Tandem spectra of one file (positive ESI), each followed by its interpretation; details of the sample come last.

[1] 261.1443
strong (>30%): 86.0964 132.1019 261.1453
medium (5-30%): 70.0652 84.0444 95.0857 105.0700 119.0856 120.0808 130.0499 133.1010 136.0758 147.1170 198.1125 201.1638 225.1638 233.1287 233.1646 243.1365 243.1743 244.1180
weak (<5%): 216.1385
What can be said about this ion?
[M+H]+ of C11H20N2O5. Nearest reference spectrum gamma-Glutamylleucine, CC(C)CC(N=C(O)CCC(N)C(=O)O)C(=O)O; the fit is partial, so an isomer is as likely. Class: Carboxylic acids and derivatives. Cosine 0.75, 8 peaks. tR 10.2 min.
Annotated peaks: 261.1453 = C11H21N2O5+ (precursor); 244.1180 = C11H18NO5+ loss of NH3; 198.1125 = C10H16NO3+ loss of CH5NO2; 132.1019 = C6H14NO2+; 130.0499 = C5H8NO3+; 86.0964 = C5H12N+; 84.0444 = C4H6NO+

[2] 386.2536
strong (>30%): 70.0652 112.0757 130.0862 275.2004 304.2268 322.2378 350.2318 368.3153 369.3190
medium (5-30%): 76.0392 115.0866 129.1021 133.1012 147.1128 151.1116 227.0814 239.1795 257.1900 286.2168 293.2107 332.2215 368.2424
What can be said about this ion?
Ion C20H36NO6+, likely [M+H]+ of C20H35NO6; structure open. Class: Carboxylic acids and derivatives. tR 10.1 min.
Annotated peaks: 368.2424 = C20H34NO5+ loss of H2O; 350.2318 = C20H32NO4+ loss of 2 H2O; 332.2215 = C20H30NO3+ loss of 3 H2O; 322.2378 = C19H32NO3+ loss of CH2O2 + H2O; 304.2268 = C19H30NO2+ loss of CH6O4; 293.2107 = C18H29O3+ loss of C2H7NO3; 286.2168 = C19H28NO+; 275.2004 = C18H27O2+; 257.1900 = C18H25O+; 239.1795 = C18H23+; 151.1116 = C10H15O+; 133.1012 = C10H13+; 130.0862 = C6H12NO2+; 112.0757 = C6H10NO+; 76.0392 = C2H6NO2+; 70.0652 = C4H8N+

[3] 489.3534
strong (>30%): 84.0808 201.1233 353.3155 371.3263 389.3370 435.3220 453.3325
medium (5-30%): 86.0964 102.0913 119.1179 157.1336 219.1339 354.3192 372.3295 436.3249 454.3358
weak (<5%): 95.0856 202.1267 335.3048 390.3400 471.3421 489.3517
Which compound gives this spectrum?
Ion formula probably C25H49N2O7+. Another ion of the same compound would help confirm this. tR 10.2 min.
Annotated peaks: 489.3517 = C25H49N2O7+ (precursor); 453.3325 = C25H45N2O5+ loss of 2 H2O; 435.3220 = C25H43N2O4+ loss of 3 H2O; 389.3370 = C21H45N2O4+; 371.3263 = C21H43N2O3+; 353.3155 = C21H41N2O2+; 335.3048 = C21H39N2O+; 219.1339 = C9H19N2O4+; 201.1233 = C9H17N2O3+; 157.1336 = C8H17N2O+; 119.1179 = C5H15N2O+; 102.0913 = C5H12NO+; 86.0964 = C5H12N+; 84.0808 = C5H10N+

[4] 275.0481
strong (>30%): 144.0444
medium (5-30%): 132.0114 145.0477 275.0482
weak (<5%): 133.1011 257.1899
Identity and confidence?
Ion C13H11N2O3S+, likely [M+H]+ of C13H10N2O3S; structure open. tR 10.1 min.
Annotated peaks: 275.0482 = C13H11N2O3S+ (precursor); 144.0444 = C9H6NO+; 132.0114 = C4H6NO2S+
Structure candidates for C13H10N2O3S [M+H]+, most likely first: Indolokine A4, O=C(C1=NC(C(=O)O)CS1)c1c[nH]c2ccccc12: 0.49; none of these: 0.51

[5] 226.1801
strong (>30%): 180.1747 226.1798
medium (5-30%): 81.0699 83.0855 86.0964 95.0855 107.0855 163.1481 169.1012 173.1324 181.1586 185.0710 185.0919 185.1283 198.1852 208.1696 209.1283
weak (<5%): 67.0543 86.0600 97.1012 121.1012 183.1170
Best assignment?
Composition C13H24NO2+; not identified further. tR 10.1 min.
Annotated peaks: 226.1798 = C13H24NO2+ (precursor); 208.1696 = C13H22NO+ loss of H2O; 198.1852 = C12H24NO+ loss of CO; 181.1586 = C12H21O+ loss of CH3NO; 180.1747 = C12H22N+ loss of CH2O2; 173.1324 = C13H17+ loss of 2 H2O + NH3; 163.1481 = C12H19+ loss of CH5NO2; 121.1012 = C9H13+; 107.0855 = C8H11+; 97.1012 = C7H13+; 95.0855 = C7H11+; 86.0964 = C5H12N+; 86.0600 = C4H8NO+; 83.0855 = C6H11+; 81.0699 = C6H9+; 67.0543 = C5H7+

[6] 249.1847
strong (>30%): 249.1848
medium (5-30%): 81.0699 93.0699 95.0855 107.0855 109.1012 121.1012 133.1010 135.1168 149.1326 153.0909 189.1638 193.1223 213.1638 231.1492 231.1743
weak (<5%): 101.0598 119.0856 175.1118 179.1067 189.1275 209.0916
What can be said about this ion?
Composition C16H25O2+; not identified further. tR 10.1 min.
Annotated peaks: 249.1848 = C16H25O2+ (precursor); 231.1743 = C16H23O+ loss of H2O; 213.1638 = C16H21+ loss of 2 H2O; 193.1223 = C12H17O2+ loss of C4H8; 189.1638 = C14H21+ loss of C2H4O2; 189.1275 = C13H17O+ loss of C3H8O; 179.1067 = C11H15O2+ loss of C5H10; 175.1118 = C12H15O+ loss of C4H10O; 153.0909 = C9H13O2+ loss of C7H12; 149.1326 = C11H17+; 135.1168 = C10H15+; 133.1010 = C10H13+; 121.1012 = C9H13+; 119.0856 = C9H11+; 109.1012 = C8H13+; 107.0855 = C8H11+; 101.0598 = C5H9O2+; 95.0855 = C7H11+; 93.0699 = C7H9+; 81.0699 = C6H9+

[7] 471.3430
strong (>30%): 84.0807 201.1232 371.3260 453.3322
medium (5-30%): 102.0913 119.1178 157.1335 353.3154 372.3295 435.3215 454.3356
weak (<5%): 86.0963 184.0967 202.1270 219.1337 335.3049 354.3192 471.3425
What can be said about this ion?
Ion formula probably C25H47N2O6+. tR 10.3 min.
Annotated peaks: 471.3425 = C25H47N2O6+ (precursor); 453.3322 = C25H45N2O5+ loss of H2O; 435.3215 = C25H43N2O4+ loss of 2 H2O; 371.3260 = C21H43N2O3+; 353.3154 = C21H41N2O2+; 219.1337 = C9H19N2O4+; 201.1232 = C9H17N2O3+; 157.1335 = C8H17N2O+; 119.1178 = C5H15N2O+; 102.0913 = C5H12NO+; 86.0963 = C5H12N+; 84.0807 = C5H10N+

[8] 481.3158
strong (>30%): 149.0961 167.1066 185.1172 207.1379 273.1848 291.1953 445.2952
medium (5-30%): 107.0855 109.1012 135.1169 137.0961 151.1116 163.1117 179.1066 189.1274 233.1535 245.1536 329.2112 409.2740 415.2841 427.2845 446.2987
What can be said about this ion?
C27H45O7+ fits the precursor and fragments; [M+H]+ of C27H44O7. Structure not assigned. tR 10.2 min.
Annotated peaks: 445.2952 = C27H41O5+ loss of 2 H2O; 427.2845 = C27H39O4+ loss of 3 H2O; 415.2841 = C26H39O4+ loss of CH6O3; 409.2740 = C27H37O3+ loss of H8O4; 291.1953 = C18H27O3+; 273.1848 = C18H25O2+; 245.1536 = C16H21O2+; 233.1535 = C15H21O2+; 207.1379 = C13H19O2+; 189.1274 = C13H17O+; 185.1172 = C10H17O3+; 179.1066 = C11H15O2+; 167.1066 = C10H15O2+; 163.1117 = C11H15O+; 151.1116 = C10H15O+; 149.0961 = C10H13O+; 137.0961 = C9H13O+; 135.1169 = C10H15+; 109.1012 = C8H13+; 107.0855 = C8H11+

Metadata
Species: Micromonospora chokoriensis
Instrument: Q Exactive
Preparation in this study: Bligh and Dyer liquid-liquid extraction of agar-grown cultures; dried lower layer reconstituted in methanol; LC-MS/MS on Q Exactive.
Medium: A1 agar
Method: Q Exactive
Extract: Bligh and Dyer extraction, lower layer, methanol reconstituted
Data set: Micromonospora DesFerrioxamines
Tags: Micromonospora, Desferrioxamine, Ferrioxamine
